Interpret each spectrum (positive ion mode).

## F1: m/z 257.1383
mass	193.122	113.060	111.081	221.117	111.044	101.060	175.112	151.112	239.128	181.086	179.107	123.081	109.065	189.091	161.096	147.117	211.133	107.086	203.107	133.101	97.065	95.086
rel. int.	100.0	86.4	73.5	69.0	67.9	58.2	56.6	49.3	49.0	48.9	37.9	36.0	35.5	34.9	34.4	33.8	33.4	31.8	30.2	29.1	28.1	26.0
ann	C12H17O2+ loss of CH2O2 + H2O	C6H9O2+	C7H11O+	C13H17O3+ loss of 2 H2O	C6H7O2+	C5H9O2+	C12H15O+ loss of CH6O4	C10H15O+	C13H19O4+ loss of H2O	C10H13O3+ loss of C3H8O2	C11H15O2+ loss of C2H6O3	-	C7H9O+	C12H13O2+ loss of CH8O3	C11H13O+ loss of C2H8O4	-	C12H19O3+ loss of CH2O2	C8H11+	C13H15O2+ loss of 3 H2O	-	C6H9O+	C7H11+
Identity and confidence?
The ion is C13H21O5+. It comes off at 294 s.

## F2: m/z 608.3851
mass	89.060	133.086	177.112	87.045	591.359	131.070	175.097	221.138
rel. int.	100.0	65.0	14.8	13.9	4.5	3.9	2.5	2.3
ann	C4H9O2+	-	C8H17O4+	C4H7O2+	-	-	-	C10H21O5+
Best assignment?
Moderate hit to HO-PEG13-OH, OCCOCCOCCOCCOCCOCCOCCOCCOCCOCCOCCOCCOCCO; C26H54O14 as [M+NH4]+. The formula is firmer than the structure. It comes off at 285 s.

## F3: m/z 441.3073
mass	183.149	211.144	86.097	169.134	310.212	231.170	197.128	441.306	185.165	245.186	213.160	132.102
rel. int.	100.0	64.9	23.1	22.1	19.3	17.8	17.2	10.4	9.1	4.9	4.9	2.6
ann	C10H19N2O+	C11H19N2O2+	C5H12N+	C9H17N2O+	-	C11H23N2O3+	C10H17N2O2+	C22H41N4O5+ precursor	C10H21N2O+	C12H25N2O3+	C11H21N2O2+	-
Best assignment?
C22H41N4O5+; most likely C22H40N4O5 as [M+H]+. No structure assigned. It comes off at 291 s.

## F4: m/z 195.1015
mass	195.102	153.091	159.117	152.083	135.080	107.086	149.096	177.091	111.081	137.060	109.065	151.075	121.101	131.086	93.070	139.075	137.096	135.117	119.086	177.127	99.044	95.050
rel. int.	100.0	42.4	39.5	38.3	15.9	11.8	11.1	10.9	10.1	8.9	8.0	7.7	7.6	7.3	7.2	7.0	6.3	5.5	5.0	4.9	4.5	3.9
ann	C11H15O3+ precursor	C9H13O2+ loss of C2H2O	-	C9H12O2+•	-	C8H11+ loss of C3H4O3	-	C11H13O2+ loss of H2O	C7H11O+ loss of C4H4O2	C8H9O2+ loss of C3H6O	C7H9O+ loss of C4H6O2	C9H11O2+ loss of C2H4O	-	C10H11+ loss of CH2O2 + H2O	C7H9+	C8H11O2+ loss of C3H4O	-	-	C9H11+ loss of C2H4O3	-	C5H7O2+ loss of C6H8O	C6H7O+
What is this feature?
C11H15O3+; most likely C11H14O3 as [M+H]+. No structure assigned. It comes off at 284 s.

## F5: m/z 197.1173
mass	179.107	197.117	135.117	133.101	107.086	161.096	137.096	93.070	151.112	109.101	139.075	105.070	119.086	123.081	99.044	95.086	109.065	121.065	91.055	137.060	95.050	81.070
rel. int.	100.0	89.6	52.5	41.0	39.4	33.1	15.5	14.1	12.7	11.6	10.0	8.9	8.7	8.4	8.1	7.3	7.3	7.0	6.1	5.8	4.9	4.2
ann	C11H15O2+ loss of H2O	C11H17O3+ precursor	-	-	C8H11+ loss of C3H6O3	C11H13O+ loss of 2 H2O	-	C7H9+	C10H15O+ loss of CH2O2	C8H13+ loss of C3H4O3	-	C8H9+ loss of C3H8O3	C9H11+ loss of C2H6O3	-	C5H7O2+ loss of C6H10O	C7H11+	C7H9O+ loss of C4H8O2	C8H9O+ loss of C3H8O2	C7H7+	C8H9O2+ loss of C3H8O	C6H7O+	C6H9+
Which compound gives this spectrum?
Putatively Loliolide (C11H16O3, [M+H]+): CC1(C)CC(O)CC2(C)OC(=O)C=C12. (Benzofurans). It comes off at 290 s.

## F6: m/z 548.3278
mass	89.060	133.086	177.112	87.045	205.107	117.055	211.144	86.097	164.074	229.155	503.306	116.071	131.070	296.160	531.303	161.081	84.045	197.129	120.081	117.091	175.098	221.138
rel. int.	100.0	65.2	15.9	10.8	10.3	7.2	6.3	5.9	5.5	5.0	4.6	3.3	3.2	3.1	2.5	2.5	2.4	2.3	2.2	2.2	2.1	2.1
ann	C4H9O2+	-	C8H17O4+	C4H7O2+	C9H17O5+	C5H9O3+	-	-	-	-	C22H47O12+ loss of CH3NO	-	-	-	-	-	-	-	-	-	-	-
What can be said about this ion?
C23H50NO13+; most likely C23H46O13 as [M+NH4]+. No structure assigned. Likely class: Carboxylic acids and derivatives. It comes off at 288 s.
Candidates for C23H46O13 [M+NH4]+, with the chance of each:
O=C(O)CCOCCOCCOCCOCCOCCOCCOCCOCCOCCOCCO: 0.20
COC(=O)COCCOCCOCCOCCOCCOCCOCCOCCOCCOCCO: 0.12
O=COCCOCCOCCOCCOCCOCCOCCOCCOCCOCCOCCO (in silico): 0.11
something else: 0.57

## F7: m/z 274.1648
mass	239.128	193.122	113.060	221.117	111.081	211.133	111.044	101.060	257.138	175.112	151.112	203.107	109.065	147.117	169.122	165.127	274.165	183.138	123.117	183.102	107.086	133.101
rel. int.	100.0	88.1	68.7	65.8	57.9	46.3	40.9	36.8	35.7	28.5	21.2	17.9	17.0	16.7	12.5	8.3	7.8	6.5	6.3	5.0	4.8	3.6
ann	C13H19O4+ loss of H2O + NH3	C12H17O2+ loss of CH7NO3	C6H9O2+	C13H17O3+ loss of 2 H2O + NH3	C7H11O+	C12H19O3+ loss of CH5NO2	C6H7O2+	C5H9O2+	-	C12H15O+ loss of CH9NO4	C10H15O+	C13H15O2+ loss of H9NO3	C7H9O+	-	C10H17O2+	C11H17O+	C13H24NO5+ precursor	C11H19O2+ loss of C2H5NO3	-	C10H15O3+ loss of C3H9NO2	C8H11+	-
What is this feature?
C13H24NO5+; most likely C13H20O5 as [M+NH4]+. No structure assigned. It comes off at 295 s.
Candidates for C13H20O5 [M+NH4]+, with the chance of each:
CC1CC(C)(C2OC(=O)C(C)C(O)C2C)OC1=O: 0.37
CC(=O)C1(C)CC2(O)CC(C)(C(C)=O)OC2(C)O1: 0.08
something else: 0.55

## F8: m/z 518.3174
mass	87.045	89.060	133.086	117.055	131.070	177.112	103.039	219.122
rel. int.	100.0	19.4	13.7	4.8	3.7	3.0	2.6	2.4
ann	C4H7O2+	C4H9O2+	-	C5H9O3+	-	-	-	-
What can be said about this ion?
C22H48NO12+; most likely C22H44O12 as [M+NH4]+. No structure assigned. It comes off at 290 s.
Candidates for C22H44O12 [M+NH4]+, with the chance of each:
CC(=O)OCCOCCOCCOCCOCCOCCOCCOCCOCCOCCO (in silico): 0.21
COC(=O)CCOCCOCCOCCOCCOCCOCCOCCOCCOCCO: 0.03
something else: 0.76

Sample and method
Source given for the study: environmental samples
Mass spectrometer: Q Exactive
Sample: extract: PPL solid-phase extraction; material: seawater dissolved organic matter; method: positive mode
Study: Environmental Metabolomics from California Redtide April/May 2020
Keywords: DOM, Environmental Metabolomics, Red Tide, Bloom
